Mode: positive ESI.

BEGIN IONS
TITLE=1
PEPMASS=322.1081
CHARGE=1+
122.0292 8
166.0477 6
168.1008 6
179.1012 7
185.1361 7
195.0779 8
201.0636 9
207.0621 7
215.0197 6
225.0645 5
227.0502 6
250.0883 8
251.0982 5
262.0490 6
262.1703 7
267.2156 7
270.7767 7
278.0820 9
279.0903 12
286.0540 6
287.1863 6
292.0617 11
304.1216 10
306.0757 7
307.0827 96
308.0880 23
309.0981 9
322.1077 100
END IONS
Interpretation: The ion is C19H16NO4+. Confidence 0.99. It comes off at 185 s.
Peak formulas, by exact mass: 278.0820 = C17H12NO3+ loss of C2H4O; 279.0903 = C17H13NO3+•; 292.0617 = C17H10NO4+ loss of C2H6; 306.0757 = C18H12NO4+ loss of CH4; 307.0827 = C18H13NO4+•; 322.1077 = C19H16NO4+ precursor

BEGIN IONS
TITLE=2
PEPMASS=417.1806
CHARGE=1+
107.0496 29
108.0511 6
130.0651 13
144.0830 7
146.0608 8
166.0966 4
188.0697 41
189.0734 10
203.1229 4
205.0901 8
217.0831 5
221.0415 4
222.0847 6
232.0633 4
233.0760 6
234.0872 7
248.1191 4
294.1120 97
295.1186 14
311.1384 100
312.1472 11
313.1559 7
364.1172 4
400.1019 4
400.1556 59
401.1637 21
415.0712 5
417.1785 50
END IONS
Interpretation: C25H25N2O4+; most likely C25H24N2O4 as [M+H]+. No structure assigned. Confidence 0.92. It comes off at 193 s.
Peak formulas, by exact mass: 107.0496 = C7H7O+; 130.0651 = C9H8N+; 146.0608 = C9H8NO+; 294.1120 = C18H16NO3+ loss of C7H9NO; 311.1384 = C18H19N2O3+ loss of C7H6O; 312.1472 = C18H20N2O3+•; 313.1559 = C18H21N2O3+ loss of C7H4O; 400.1556 = C25H22NO4+ loss of NH3; 401.1637 = C25H23NO4+•; 417.1785 = C25H25N2O4+ precursor

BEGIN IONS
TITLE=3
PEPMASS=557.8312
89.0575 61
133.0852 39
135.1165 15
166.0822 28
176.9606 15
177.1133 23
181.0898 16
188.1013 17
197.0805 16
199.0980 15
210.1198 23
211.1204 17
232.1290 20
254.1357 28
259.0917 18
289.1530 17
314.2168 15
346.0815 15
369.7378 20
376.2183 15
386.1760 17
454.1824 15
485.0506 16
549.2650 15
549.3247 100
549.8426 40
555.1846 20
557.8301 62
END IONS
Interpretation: Not annotated. It comes off at 202 s.

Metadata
Species: Homo sapiens
Instrument: maXis
Preparation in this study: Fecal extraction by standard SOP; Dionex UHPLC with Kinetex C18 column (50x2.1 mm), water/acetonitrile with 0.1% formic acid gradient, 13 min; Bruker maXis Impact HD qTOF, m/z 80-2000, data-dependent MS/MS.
Run details: material: feces
Data set: Danone fermentation study
